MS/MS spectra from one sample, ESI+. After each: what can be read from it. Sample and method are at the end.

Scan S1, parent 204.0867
60.045 27 C2H6NO+
70.065 29 C4H8N+
72.081 27 C4H10N+
84.045 72 C4H6NO+
84.081 73 C5H10N+
85.029 18 C4H5O2+
86.097 74 C5H12N+
87.100 8
88.087 15
96.045 9 C5H6NO+
98.060 15 C5H8NO+
100.076 15 C5H10NO+
112.112 10
116.071 24 C5H10NO2+ (loss of C3H4O3)
118.086 9 C5H12NO2+ (loss of C3H2O3)
123.079 9
126.055 100 C6H8NO2+ (loss of C2H6O3)
129.102 42
129.139 9
130.086 31 C6H12NO2+ (loss of C2H2O3)
138.055 52 C7H8NO2+ (loss of CH6O3)
140.071 7 C7H10NO2+ (loss of CH2O2 + H2O)
140.107 6
142.086 8 C7H12NO2+ (loss of CH2O3)
144.066 37 C6H10NO3+ (loss of C2H4O2)
145.050 8 C6H9O4+ (loss of C2H5NO)
147.113 12
158.081 9 C7H12NO3+ (loss of CH2O2)
158.117 10
158.129 16
159.113 11
179.991 12
180.992 8
186.076 13 C8H12NO4+ (loss of H2O)
187.108 8
204.086 10 C8H14NO5+ (precursor)
Assignment: Composition C8H14NO5+; not identified further. Confidence 1.00. Retention 19 s.

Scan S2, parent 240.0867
55.055 11 C4H7+
83.049 3
84.081 4 C5H10N+
101.060 20 C5H9O2+
110.071 2
112.039 4 C5H6NO2+
136.076 16 C8H10NO+
137.079 3
140.034 100 C6H6NO3+
141.038 2
165.055 5 C9H9O3+ (loss of C2H5NO2)
179.057 3
182.081 5 C9H12NO3+ (loss of C2H2O2)
193.097 3
194.081 4 C10H12NO3+ (loss of CH2O2)
194.117 2
224.091 6
240.086 9 C11H14NO5+ (precursor)
Assignment: Likely formula C11H13NO5 ([M+H]+, ion C11H14NO5+). Class: Pyridines and derivatives. Confidence 0.97. Retention 22 s.

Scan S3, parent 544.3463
70.065 25 C4H8N+
72.081 36 C4H10N+
84.081 13 C5H10N+
86.097 39 C5H12N+
87.055 5 C3H7N2O+
98.023 6
110.063 6
110.071 7 C5H8N3+
127.086 7 C6H11N2O+
129.103 47 C6H13N2O+
130.086 9 C6H12NO2+
141.102 9 C7H13N2O+
147.113 33 C6H15N2O2+
169.097 11 C8H13N2O2+
186.087 7 C7H12N3O3+
186.124 100 C8H16N3O2+
187.128 6
201.123 6 C9H17N2O3+
214.119 74 C9H16N3O3+
218.150 28 C9H20N3O3+
235.119 7 C11H15N4O2+
327.199 10 C10H27N6O6+
331.234 8 C15H31N4O4+
544.343 38 C24H46N7O7+ (precursor)
Assignment: Likely formula C24H45N7O7 ([M+H]+, ion C24H46N7O7+). Class: Carboxylic acids and derivatives. Confidence 0.98. Retention 27 s.
Candidates for C24H45N7O7 [M+H]+, with the chance of each: CCC(C)C(NC(=O)C(NC(=O)C(N)CC(N)=O)C(C)C)C(=O)NC(C)C(=O)NC(CCCCN)C(=O)O (in silico) 0.11; other 0.89

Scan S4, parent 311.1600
70.066 100 C4H8N+
72.081 30 C4H10N+
74.060 5 C3H8NO+
84.045 34 C4H6NO+
84.081 41 C5H10N+
86.097 32 C5H12N+
97.028 5 C5H5O2+
98.060 10 C5H8NO+
110.060 8 C6H8NO+
110.072 16
116.071 19 C5H10NO2+
119.049 8 C8H7O+
120.081 8 C8H10N+
123.044 7 C7H7O2+
126.055 9 C6H8NO2+
129.102 26 C6H13N2O+
130.049 6 C5H8NO3+
130.086 24 C6H12NO2+
136.040 7 C7H6NO2+
136.076 80 C8H10NO+
147.044 7 C9H7O2+
147.113 9 C6H15N2O2+
152.070 5 C8H10NO2+
165.055 60 C9H9O3+
177.104 6
182.081 56 C9H12NO3+
195.113 6 C10H15N2O2+
202.085 5
213.123 63 C10H17N2O3+ (loss of C5H6O2)
214.127 9
248.090 5
274.851 5
286.986 5
293.115 5
294.098 5
311.156 8
Assignment: Ion formula probably C15H23N2O5+. Confidence 0.61. Retention 33 s.

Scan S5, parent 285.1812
69.070 7 C5H9+
70.065 24 C4H8N+
72.081 6 C4H10N+
77.035 4
84.081 28 C5H10N+
86.097 34 C5H12N+
98.060 12 C5H8NO+
110.072 21
126.092 100 C7H12NO+
128.107 10 C7H14NO+
129.102 9 C6H13N2O+
136.076 7 C8H10NO+
217.236 5
239.176 37 C13H23N2O2+ (loss of CH2O2)
285.182 60 C14H25N2O4+ (precursor)
Assignment: Likely formula C14H24N2O4 ([M+H]+, ion C14H25N2O4+). Class: Carboxylic acids and derivatives. Confidence 0.93. Retention 43 s.

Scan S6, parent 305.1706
70.065 7 C4H8N+
72.081 7 C4H10N+
74.060 16 C3H8NO+
82.065 5 C5H8N+
84.045 3
84.081 7 C5H10N+
85.029 7 C4H5O2+
86.097 23 C5H12N+
100.076 100 C5H10NO+
101.071 5 C4H9N2O+
116.071 6 C5H10NO2+
125.060 4
130.086 4 C6H12NO2+
132.102 15 C6H14NO2+
136.076 5 C8H10NO+
145.098 24 C6H13N2O2+
146.081 61 C6H12NO3+
147.113 5 C6H15N2O2+
173.092 12 C7H13N2O3+
187.786 3
188.016 3
245.128 6
259.165 26 C12H23N2O4+ (loss of CH2O2)
305.175 6 C13H25N2O6+ (precursor)
Assignment: Likely formula C13H24N2O6 ([M+H]+, ion C13H25N2O6+). Class: Carboxylic acids and derivatives. Confidence 0.97. Retention 53 s.
Candidates for C13H24N2O6 [M+H]+, with the chance of each: CCC(C)C(NC(=O)C(NC(C)C(=O)O)C(C)O)C(=O)O (in silico) 0.05; CCC(C)C(NC(=O)C(C)NC(C(=O)O)C(C)O)C(=O)O (in silico) 0.05; other 0.90

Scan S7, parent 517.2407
70.065 6 C4H8N+
72.081 13 C4H10N+
74.060 3
83.061 5 C4H7N2+
84.081 2
86.097 23 C5H12N+
110.071 100 C5H8N3+
120.081 11 C8H10N+
129.102 3
133.061 2
138.066 6 C6H8N3O+
143.118 8 C7H15N2O+
171.113 5 C8H15N2O2+
187.145 10 C9H19N2O2+
212.119 13 C13H14N3+
215.140 5 C10H19N2O3+
254.150 9 C12H20N3O3+
257.140 19
258.145 2
263.103 5
272.161 4
285.134 27
400.167 2
517.243 6 C24H33N6O7+ (precursor)
Assignment: Likely formula C24H32N6O7 ([M+H]+, ion C24H33N6O7+). Class: Polypeptides. Confidence 0.93. Retention 139 s.
Candidates for C24H32N6O7 [M+H]+, with the chance of each: CC(C)C(NC(=O)C(Cc1ccccc1)NC(=O)C(N)Cc1cnc[nH]1)C(=O)NC(CC(=O)O)C(=O)O (in silico) 0.10; CC(C)C(NC(=O)C(CC(=O)O)NC(=O)C(Cc1ccccc1)NC(=O)C(N)Cc1cnc[nH]1)C(=O)O (in silico) 0.08; other 0.82

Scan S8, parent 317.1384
70.066 5
81.070 3
84.081 5
86.097 10
105.070 2
123.044 100 C7H7O2+
124.048 4
125.060 5 C7H9O2+
133.065 3
137.060 14 C8H9O2+
149.060 29 C9H9O2+
151.076 8 C9H11O2+
161.060 4 C10H9O2+
163.076 20 C10H11O2+
175.076 77 C11H11O2+
176.080 4
189.091 7 C12H13O2+
193.086 3
271.109 4
281.117 2
299.128 41 C18H19O4+ (loss of H2O)
300.130 4
Assignment: Composition C18H21O5+; not identified further. Confidence 1.00. Retention 148 s.

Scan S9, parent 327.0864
70.065 2
72.081 2
84.081 2
86.097 7
123.044 44 C7H7O2+
177.055 16 C10H9O3+
189.055 4 C11H9O3+
195.065 2
205.050 100 C11H9O4+
206.053 5
239.071 3
253.086 3
257.082 5 C15H13O4+ (loss of C3H2O2)
281.080 5 C17H13O4+ (loss of CH2O2)
285.077 5 C16H13O5+ (loss of C2H2O)
299.091 38 C17H15O5+ (loss of CO)
300.095 3
309.076 5 C18H13O5+ (loss of H2O)
327.087 40 C18H15O6+ (precursor)
Assignment: Composition C18H15O6+; not identified further. Confidence 0.99. Retention 162 s.

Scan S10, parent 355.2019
58.066 4 C3H8N+
60.081 15 C3H10N+
70.065 5 C4H8N+
72.081 3 C4H10N+
81.070 1
84.081 3 C5H10N+
86.097 8 C5H12N+
91.054 1
103.054 9 C8H7+
105.070 14 C8H9+
110.071 1
118.066 1
120.081 23 C8H10N+
131.049 7 C9H7O+
136.075 1
146.060 38 C9H8NO+
162.055 2 C9H8NO2+
164.070 2 C9H10NO2+
166.086 7 C9H12NO2+
174.055 1
192.066 7 C10H10NO3+
201.055 1
205.101 1
222.128 5 C16H16N+
250.122 5 C17H16NO+
254.118 3 C16H16NO2+
268.085 1
268.134 5 C17H18NO2+ (loss of C4H9NO)
281.092 5
282.097 1
296.129 4 C18H18NO3+ (loss of C3H9N)
298.095 2
299.102 2
311.103 1
315.105 1
355.203 100 C21H27N2O3+ (precursor)
Assignment: Likely formula C21H27N2O3 ([M]+, ion C21H27N2O3+). Class: Carboxylic acids and derivatives. Confidence 0.92. Retention 180 s.
Candidates for C21H27N2O3 [M]+, with the chance of each: C[N+](C)(C)C(Cc1ccccc1)C(=O)NC(Cc1ccccc1)C(=O)O (in silico) 0.22; other 0.78

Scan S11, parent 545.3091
56.050 5 C3H6N+
60.045 3
66.063 3
70.066 42 C4H8N+
72.081 55 C4H10N+
74.060 11 C3H8NO+
84.045 12 C4H6NO+
84.081 14 C5H10N+
86.097 100 C5H12N+
87.055 3
101.071 5 C4H9N2O+
102.055 4 C4H8NO2+
110.072 16 C5H8N3+
120.081 18 C8H10N+
127.087 20 C6H11N2O+
129.102 13 C6H13N2O+
130.066 3
130.087 12 C6H12NO2+
136.076 11 C8H10NO+
143.118 5 C7H15N2O+
147.113 6 C6H15N2O2+
157.134 6 C8H17N2O+
159.093 5 C10H11N2+
170.062 3
171.114 3
173.129 3
185.129 6 C9H17N2O2+
187.087 6 C11H11N2O+
187.108 6 C8H15N2O3+
187.144 3
194.036 3
201.124 4
215.140 7 C10H19N2O3+
258.161 11 C15H20N3O+
286.155 22 C16H20N3O2+
445.651 3
Assignment: Composition C27H41N6O6+; not identified further. Class: Polypeptides. Confidence 0.99. Retention 184 s.

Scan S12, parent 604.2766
70.065 12 C4H8N+
72.081 10 C4H10N+
84.045 4
84.081 4
86.097 19 C5H12N+
110.072 3
120.081 100 C8H10N+
121.084 3
129.103 4
136.076 31 C8H10NO+
165.103 33 C9H13N2O+
166.087 5 C9H12NO2+
186.092 3
242.082 8 C14H12NO3+
259.108 11 C14H15N2O3+
276.135 28 C14H18N3O3+
329.150 6 C18H21N2O4+
Assignment: Likely formula C32H37N5O7 ([M+H]+, ion C32H38N5O7+). Class: Polypeptides. Confidence 1.00. Retention 195 s.
Candidates for C32H37N5O7 [M+H]+, with the chance of each: NC(=O)CCC(NC(=O)C(N)Cc1ccccc1)C(=O)NC(Cc1ccc(O)cc1)C(=O)NC(Cc1ccccc1)C(=O)O (in silico) 0.22; other 0.78

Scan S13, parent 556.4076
69.070 2
70.066 18 C4H8N+
72.081 33 C4H10N+
84.045 2
84.081 8 C5H10N+
86.097 100 C5H12N+
87.100 3
102.055 3
110.072 4
116.071 4
120.081 13 C8H10N+
146.060 3
171.149 2
185.165 56 C10H21N2O+
213.160 77 C11H21N2O2+
231.171 4 C11H23N2O3+
269.097 2
274.040 2
326.245 18 C17H32N3O3+
408.069 2
Assignment: Likely formula C28H53N5O6 ([M+H]+, ion C28H54N5O6+). Confidence 0.97. Retention 220 s.

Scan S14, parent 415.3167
55.055 6 C4H7+
56.049 5 C3H6N+
67.055 7 C5H7+
69.070 9 C5H9+
70.065 43 C4H8N+
72.081 100 C4H10N+
81.070 15 C6H9+
84.081 6 C5H10N+
86.096 34 C5H12N+
93.070 8 C7H9+
95.086 10 C7H11+
98.060 8 C5H8NO+
107.049 25 C7H7O+
107.087 6 C8H11+
107.987 6
110.071 8
120.081 12 C8H10N+
123.044 8 C7H7O2+
126.022 8
127.088 8
171.081 10 C12H11O+
199.121 7
239.176 28 C13H23N2O2+
240.159 28 C13H22NO3+
255.175 12
255.211 8 C19H27+
257.187 43 C13H25N2O3+
277.922 7
336.150 7
343.275 16 C22H35N2O+ (loss of H8O4)
344.258 8 C22H34NO2+ (loss of H9NO3)
361.285 26 C22H37N2O2+ (loss of 3 H2O)
379.298 13 C22H39N2O3+ (loss of 2 H2O)
397.260 11
397.308 42 C22H41N2O4+ (loss of H2O)
415.319 45 C22H43N2O5+ (precursor)
Assignment: Likely formula C22H42N2O5 ([M+H]+, ion C22H43N2O5+). Confidence 0.86. Retention 223 s.

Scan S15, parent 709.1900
56.050 5 C3H6N+
70.066 59 C4H8N+
72.081 29 C4H10N+
74.060 5 C3H8NO+
84.045 7 C4H6NO+
84.081 19 C5H10N+
86.097 100 C5H12N+
87.056 4
87.100 4
89.986 3
102.055 6 C4H8NO2+
110.071 30 C5H8N3+
120.081 23 C8H10N+
127.087 7 C6H11N2O+
129.103 20 C6H13N2O+
130.086 5 C6H12NO2+
136.076 14 C8H10NO+
143.118 24 C7H15N2O+
147.113 5 C6H15N2O2+
155.082 20 C7H11N2O2+
157.134 6 C8H17N2O+
159.092 15 C10H11N2+
171.112 5 C8H15N2O2+
172.951 4
177.055 6 C10H9O3+
201.123 4
226.119 18 C10H16N3O3+
617.557 4
641.789 4
Assignment: Formula only (level 4): C22H36N4O22, [M+H]+. Retention 227 s.

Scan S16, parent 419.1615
54.076 1
67.054 1 C5H7+
70.065 2 C4H8N+
72.081 1 C4H10N+
81.070 1 C6H9+
86.096 2 C5H12N+
121.101 1 C9H13+
226.084 1 C12H13NNaO2+
268.280 1
289.099 11 C13H18N2NaO2S+
289.129 2 C14H20NNaO4+•
294.135 1 C15H20NO5+
317.092 1 C14H18N2NaO3S+
345.087 3 C15H18N2NaO4S+ (loss of C4H10O)
347.174 3 C19H25NO5+•
401.152 4 C19H26N2NaO4S+ (loss of H2O)
419.161 100 C19H28N2NaO5S+ (precursor)
Assignment: Likely formula C19H28N2O5S ([M+Na]+, ion C19H28N2NaO5S+). Confidence 0.91. Retention 231 s.
Candidates for C19H28N2O5S [M+Na]+, with the chance of each: CC(C)(CO)C(O)C(=O)NCCC(=O)NCCSC(=O)Cc1ccccc1 (in silico) 0.21; other 0.79

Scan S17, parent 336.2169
55.055 3
56.050 2
60.081 8 C3H10N+
69.070 3
72.081 2
81.070 3
83.086 3
84.081 2
85.029 100 C4H5O2+
91.054 4 C7H7+
93.070 3
95.086 3
105.070 5 C8H9+
107.086 3
111.044 3
119.086 4
121.103 3
131.086 3
132.146 2
133.102 4
145.102 2
147.117 23 C11H15+
157.050 4 C7H9O4+
175.112 4 C12H15O+
193.069 3
209.133 8 C16H17+
223.148 3
227.144 3
263.180 2
277.145 11 C16H21O4+ (loss of C3H9N)
317.225 4
318.233 3
336.214 28 C19H30NO4+ (precursor)
Assignment: Composition C19H30NO4+; not identified further. Class: Fatty Acyls. Confidence 1.00. Retention 236 s.

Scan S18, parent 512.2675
70.065 12
72.081 8
81.070 6 C6H9+
86.097 23
93.070 5 C7H9+
95.086 20 C7H11+
105.070 15 C8H9+
107.086 5 C8H11+
108.011 4 C2H6NO2S+
119.086 4 C9H11+
121.101 5 C9H13+
124.043 6
126.022 100 C2H8NO3S+
133.102 12 C10H13+
135.117 5 C10H15+
145.102 6 C11H13+
147.117 6 C11H15+
149.095 4
157.102 7 C12H13+
159.117 6 C12H15+
171.117 4 C13H15+
173.133 5 C13H17+
175.112 6 C12H15O+
177.127 5 C12H17O+
208.065 14 C7H14NO4S+
215.143 4
235.148 4
305.226 5
323.235 5
341.249 4 C23H33O2+
351.232 8 C24H31O2+
369.244 12 C24H33O3+
387.253 64 C24H35O4+
388.255 4
476.246 7
512.271 7 C26H42NO7S+ (precursor)
Assignment: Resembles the [M+H-2H2O]+ spectrum of taurohyocholic acid (CC(CCC(=O)NCCS(=O)(=O)O)C1CCC2C3C(O)C(O)C4CC(O)CCC4(C)C3CCC12C, m/z 480.2778); the precursor differs by +O2. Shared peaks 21, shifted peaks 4. Ion formula C26H42NO7S+. Treat the relationship as a lead only. Retention 237 s.

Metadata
Organism or sample type: Mus musculus
Instrument: Q Exactive
Method: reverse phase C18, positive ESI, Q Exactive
Extract: methanol-water (1:1)
Title: ABX 3D Mouse Plates 1-16
